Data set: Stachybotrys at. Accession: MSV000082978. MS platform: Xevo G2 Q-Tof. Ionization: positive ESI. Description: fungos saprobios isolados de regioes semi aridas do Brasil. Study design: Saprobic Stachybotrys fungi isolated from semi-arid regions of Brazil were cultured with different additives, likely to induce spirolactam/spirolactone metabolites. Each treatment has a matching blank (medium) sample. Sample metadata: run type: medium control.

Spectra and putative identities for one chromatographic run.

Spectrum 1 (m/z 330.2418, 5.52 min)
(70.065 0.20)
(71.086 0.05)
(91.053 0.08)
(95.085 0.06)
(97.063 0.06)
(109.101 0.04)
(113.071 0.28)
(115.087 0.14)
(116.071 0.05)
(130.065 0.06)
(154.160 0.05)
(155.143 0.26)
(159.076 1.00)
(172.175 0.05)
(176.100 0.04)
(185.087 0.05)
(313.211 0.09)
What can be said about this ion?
[M+H]+ of C16H31N3O4; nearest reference CCCCCCCCCC(=O)NC(CCCNC(N)=O)C(=O)O, or a close isomer.

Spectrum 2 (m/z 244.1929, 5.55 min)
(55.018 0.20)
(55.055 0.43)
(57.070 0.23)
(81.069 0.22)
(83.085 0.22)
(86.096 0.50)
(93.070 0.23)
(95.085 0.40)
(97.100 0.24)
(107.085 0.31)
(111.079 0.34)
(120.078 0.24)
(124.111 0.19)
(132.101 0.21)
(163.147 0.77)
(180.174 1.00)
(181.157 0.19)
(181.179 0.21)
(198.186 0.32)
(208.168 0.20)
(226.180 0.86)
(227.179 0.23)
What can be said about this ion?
C13H26NO3+; most likely C13H25NO3 as [M+H]+. No structure assigned. (p = 0.92)

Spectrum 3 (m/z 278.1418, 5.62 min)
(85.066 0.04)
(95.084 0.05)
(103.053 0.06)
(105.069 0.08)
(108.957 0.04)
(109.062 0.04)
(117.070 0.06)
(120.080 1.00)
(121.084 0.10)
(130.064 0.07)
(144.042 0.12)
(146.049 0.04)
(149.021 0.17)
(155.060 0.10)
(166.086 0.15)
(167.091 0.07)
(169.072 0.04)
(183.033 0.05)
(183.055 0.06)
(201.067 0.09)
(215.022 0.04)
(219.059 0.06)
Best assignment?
C15H20NO4+; most likely C15H19NO4 as [M+H]+. No structure assigned. (p = 0.93)

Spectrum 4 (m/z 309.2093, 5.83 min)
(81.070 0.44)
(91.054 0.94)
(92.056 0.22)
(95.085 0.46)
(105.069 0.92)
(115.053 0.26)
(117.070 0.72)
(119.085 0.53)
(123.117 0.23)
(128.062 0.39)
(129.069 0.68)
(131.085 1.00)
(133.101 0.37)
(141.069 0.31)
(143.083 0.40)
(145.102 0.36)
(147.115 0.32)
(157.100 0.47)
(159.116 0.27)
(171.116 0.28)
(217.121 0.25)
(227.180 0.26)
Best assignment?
Best ion formula, uncertain: C18H29O4+. (p = 0.63)

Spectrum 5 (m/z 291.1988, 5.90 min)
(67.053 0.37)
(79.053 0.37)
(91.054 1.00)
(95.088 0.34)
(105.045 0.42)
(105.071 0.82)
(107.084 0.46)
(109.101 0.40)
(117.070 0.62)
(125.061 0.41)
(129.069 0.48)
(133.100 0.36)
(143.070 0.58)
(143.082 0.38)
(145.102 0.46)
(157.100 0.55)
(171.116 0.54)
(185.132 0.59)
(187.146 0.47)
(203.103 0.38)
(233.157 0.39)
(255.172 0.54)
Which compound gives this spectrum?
The ion is C18H27O3+. (p = 1.00).
Possible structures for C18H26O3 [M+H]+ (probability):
- oxabolone, CC12CCC3C4CCC(=O)C(O)=C4CCC3C1CCC2O: 17%
- none of these: 83%

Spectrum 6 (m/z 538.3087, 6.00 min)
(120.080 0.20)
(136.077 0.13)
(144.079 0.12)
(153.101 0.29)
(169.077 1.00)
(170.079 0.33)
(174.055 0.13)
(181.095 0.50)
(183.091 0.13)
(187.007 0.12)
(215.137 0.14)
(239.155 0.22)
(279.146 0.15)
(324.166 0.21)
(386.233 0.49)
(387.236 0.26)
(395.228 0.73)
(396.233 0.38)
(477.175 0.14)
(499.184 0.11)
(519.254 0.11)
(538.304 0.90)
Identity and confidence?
No annotation.

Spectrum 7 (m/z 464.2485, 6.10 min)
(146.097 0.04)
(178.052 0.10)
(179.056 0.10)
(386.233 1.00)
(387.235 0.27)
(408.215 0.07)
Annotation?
Unknown.

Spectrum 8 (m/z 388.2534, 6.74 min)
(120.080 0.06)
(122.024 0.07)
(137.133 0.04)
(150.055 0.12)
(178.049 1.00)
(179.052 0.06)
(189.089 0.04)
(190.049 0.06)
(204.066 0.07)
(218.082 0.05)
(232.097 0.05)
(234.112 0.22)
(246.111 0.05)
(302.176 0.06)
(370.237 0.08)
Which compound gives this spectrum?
C23H34NO4+; most likely C23H33NO4 as [M+H]+. No structure assigned. (p = 0.95)

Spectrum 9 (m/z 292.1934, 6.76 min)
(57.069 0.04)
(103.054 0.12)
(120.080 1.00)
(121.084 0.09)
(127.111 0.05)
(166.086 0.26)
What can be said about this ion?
C17H25NO3, seen as [M+H]+. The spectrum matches Phe-C8:0, C(Cc1ccccc1)(NC(=O)CCCCCCC)C(=O)O (MSI level 2).

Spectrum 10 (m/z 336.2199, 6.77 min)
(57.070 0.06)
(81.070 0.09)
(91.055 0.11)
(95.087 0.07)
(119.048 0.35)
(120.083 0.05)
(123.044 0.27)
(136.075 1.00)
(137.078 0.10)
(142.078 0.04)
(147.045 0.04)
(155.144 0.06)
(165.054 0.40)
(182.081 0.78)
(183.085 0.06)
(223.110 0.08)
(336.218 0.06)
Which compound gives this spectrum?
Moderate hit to C10:0 N-Acyl Tyrosine, c1cc(O)ccc1CC(NC(=O)CCCCCCCCC)C(=O)O; C19H29NO4 as [M+H]+. The formula is firmer than the structure.

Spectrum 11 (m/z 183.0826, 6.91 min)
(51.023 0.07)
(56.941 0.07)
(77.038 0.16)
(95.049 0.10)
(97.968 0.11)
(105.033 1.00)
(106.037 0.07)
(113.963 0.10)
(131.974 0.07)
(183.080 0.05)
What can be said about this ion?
Benzophenone, O=C(c1ccccc1)c1ccccc1; C13H10O, [M+H]+. No standard was run. Likely class: Benzene and substituted derivatives. (p = 0.94).
Possible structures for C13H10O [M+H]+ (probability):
- Benzophenone, O=C(c1ccccc1)c1ccccc1: 94%
- none of these: 6%

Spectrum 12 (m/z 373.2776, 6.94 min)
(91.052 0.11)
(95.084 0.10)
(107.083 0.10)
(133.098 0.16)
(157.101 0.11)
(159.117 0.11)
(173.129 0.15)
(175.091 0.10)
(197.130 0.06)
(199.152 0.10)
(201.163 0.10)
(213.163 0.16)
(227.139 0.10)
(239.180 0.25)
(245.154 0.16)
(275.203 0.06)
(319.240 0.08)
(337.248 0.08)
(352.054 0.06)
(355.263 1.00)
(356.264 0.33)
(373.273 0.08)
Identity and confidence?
The ion is C24H37O3+. (p = 0.99)

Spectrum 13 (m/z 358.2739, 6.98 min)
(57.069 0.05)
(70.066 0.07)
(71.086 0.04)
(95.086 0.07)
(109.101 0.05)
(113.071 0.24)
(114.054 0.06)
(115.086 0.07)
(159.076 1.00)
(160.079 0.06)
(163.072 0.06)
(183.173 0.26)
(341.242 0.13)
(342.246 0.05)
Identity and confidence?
[M+H]+ of C18H35N3O4; a weak lead is Citrulline-C12:0, CCCCCCCCCCCC(=O)NC(CCCNC(N)=O)C(=O)O or something close to it. The candidate was generated in silico. (p = 0.91).
Possible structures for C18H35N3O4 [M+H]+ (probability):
- Citrulline-C12:0, CCCCCCCCCCCC(=O)NC(CCCNC(N)=O)C(=O)O (in silico): 91%
- none of these: 9%

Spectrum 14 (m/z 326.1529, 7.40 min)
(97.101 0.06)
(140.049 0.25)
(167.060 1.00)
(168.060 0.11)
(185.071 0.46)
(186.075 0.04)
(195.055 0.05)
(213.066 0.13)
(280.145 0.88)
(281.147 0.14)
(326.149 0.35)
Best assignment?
C18H20N3O3+; most likely C18H19N3O3 as [M+H]+. No structure assigned. (p = 0.99).
Possible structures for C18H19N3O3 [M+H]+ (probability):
- CCC(C)C(NC(=O)c1cc2c(cn1)[nH]c1ccccc12)C(=O)O: 12%
- CCC(C)C(NC(=O)c1nccc2c1[nH]c1ccccc12)C(=O)O (in silico): 9%
- CC(C)CC(NC(=O)c1cc2c(cn1)[nH]c1ccccc12)C(=O)O: 5%
- none of these: 74%

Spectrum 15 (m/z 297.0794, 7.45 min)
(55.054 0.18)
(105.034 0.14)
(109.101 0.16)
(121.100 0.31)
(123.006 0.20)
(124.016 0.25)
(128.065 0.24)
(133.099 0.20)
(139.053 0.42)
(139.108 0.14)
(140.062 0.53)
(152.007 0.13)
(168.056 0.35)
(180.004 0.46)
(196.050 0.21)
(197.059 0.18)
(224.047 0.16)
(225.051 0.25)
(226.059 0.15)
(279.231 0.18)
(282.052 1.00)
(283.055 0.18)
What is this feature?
C17H13O5+; most likely C17H12O5 as [M+H]+. No structure assigned. (p = 0.94)

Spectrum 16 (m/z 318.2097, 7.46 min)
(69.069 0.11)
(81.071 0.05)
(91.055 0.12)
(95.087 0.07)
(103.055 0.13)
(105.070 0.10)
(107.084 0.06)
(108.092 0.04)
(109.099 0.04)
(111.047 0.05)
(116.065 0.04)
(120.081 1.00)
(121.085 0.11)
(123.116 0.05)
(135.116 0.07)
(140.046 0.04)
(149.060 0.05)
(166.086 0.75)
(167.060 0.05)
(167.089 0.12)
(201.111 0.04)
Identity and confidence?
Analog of FA 12:1 amide of phenylalanine; mass difference -28.0313, -C2H4. Formula C19H27NO3, [M+H]+. The scaffold is a hypothesis.

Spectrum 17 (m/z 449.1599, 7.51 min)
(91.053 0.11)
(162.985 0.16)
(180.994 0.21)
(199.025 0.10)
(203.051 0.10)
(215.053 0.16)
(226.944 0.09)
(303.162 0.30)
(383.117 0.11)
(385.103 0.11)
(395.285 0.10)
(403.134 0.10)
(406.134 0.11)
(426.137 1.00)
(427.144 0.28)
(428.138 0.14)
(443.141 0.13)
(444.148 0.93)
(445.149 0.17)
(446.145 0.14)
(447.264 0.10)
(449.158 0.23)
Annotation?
No annotation.

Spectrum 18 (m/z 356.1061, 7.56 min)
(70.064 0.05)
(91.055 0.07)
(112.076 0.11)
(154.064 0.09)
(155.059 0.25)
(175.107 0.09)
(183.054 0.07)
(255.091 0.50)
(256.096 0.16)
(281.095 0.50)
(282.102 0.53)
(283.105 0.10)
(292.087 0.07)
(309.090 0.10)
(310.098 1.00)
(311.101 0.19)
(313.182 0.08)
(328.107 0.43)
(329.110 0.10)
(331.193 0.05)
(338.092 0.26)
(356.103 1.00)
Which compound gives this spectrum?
C21H14N3O3+; most likely C21H13N3O3 as [M+H]+. No structure assigned. (p = 0.93).
Possible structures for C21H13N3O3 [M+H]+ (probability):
- O=C(O)c1cc2c([nH]c3ccccc32)c(=O)c(-c2c[nH]c3ccccc23)n1: 33%
- Pityriacitrin B, O=C(O)c1cc2c([nH]c3ccccc32)c(C(=O)c2c[nH]c3ccccc23)n1: 4%
- none of these: 63%

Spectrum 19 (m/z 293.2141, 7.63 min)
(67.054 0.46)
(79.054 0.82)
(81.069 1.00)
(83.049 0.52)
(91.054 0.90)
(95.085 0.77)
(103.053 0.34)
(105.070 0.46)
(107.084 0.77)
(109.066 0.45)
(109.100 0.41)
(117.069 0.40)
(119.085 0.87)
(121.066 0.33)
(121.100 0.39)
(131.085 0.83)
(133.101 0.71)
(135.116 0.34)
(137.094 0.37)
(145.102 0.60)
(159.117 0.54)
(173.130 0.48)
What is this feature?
The ion is C18H29O3+. (p = 1.00)

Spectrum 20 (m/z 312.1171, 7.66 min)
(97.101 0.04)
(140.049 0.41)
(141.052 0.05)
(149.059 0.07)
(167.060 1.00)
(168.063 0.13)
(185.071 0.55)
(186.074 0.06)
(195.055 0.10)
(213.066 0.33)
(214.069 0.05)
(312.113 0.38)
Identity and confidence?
C20H14N3O+; most likely C20H13N3O as [M+H]+. No structure assigned. (p = 0.97).
Possible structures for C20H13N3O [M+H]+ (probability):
- (1H-Indol-3-yl)(9H-pyrido[3,4-b]indol-1-yl)methanone, O=C(c1c[nH]c2ccccc12)c1nccc2c1[nH]c1ccccc12: 50%
- Marinoquinoline F, O=C(c1c[nH]c2ccccc12)c1nc2ccccc2c2cc[nH]c12: 12%
- none of these: 38%

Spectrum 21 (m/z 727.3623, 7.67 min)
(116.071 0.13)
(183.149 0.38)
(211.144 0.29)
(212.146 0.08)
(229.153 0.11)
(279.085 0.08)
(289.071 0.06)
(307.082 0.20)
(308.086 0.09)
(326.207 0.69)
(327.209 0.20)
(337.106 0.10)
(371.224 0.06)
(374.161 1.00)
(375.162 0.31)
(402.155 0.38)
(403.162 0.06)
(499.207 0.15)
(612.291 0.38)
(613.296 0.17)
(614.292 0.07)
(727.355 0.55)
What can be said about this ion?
Unknown.

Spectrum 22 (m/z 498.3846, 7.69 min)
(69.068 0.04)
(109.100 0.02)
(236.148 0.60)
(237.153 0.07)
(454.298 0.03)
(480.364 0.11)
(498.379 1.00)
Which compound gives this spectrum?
Level 3: LDGTS 18:2 | C28H51NO6 | [M+H]+. Double-bond position and branching are not determined.

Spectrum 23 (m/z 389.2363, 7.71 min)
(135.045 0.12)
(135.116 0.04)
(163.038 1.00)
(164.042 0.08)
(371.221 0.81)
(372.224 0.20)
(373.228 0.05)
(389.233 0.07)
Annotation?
C23H33O5+; most likely C23H32O5 as [M+H]+. No structure assigned. (p = 0.92).
Possible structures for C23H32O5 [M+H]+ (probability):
- Mer-NF5003E, CC1CCC2C(C)(C)C(O)CCC2(C)C12Cc1c(O)cc(CO)c(C=O)c1O2: 8%
- Myrothecisin D, CC1CCC2C(=CCC(O)C2(C)C)C1(C)Cc1c(O)cc(CO)c(C=O)c1O: 6%
- none of these: 86%

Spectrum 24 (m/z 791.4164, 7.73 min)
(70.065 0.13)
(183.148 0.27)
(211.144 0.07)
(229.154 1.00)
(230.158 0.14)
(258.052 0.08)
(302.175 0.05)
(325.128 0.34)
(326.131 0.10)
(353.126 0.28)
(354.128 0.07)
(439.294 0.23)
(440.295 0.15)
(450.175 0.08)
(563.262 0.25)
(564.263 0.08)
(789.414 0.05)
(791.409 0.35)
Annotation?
Not annotated.

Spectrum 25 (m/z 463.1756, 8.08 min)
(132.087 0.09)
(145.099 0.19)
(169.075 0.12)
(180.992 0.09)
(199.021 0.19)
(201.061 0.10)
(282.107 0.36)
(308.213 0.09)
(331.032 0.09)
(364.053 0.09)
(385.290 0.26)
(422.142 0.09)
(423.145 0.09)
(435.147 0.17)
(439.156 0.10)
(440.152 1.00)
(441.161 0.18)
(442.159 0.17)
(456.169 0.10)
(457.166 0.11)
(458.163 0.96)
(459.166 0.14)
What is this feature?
Unknown.
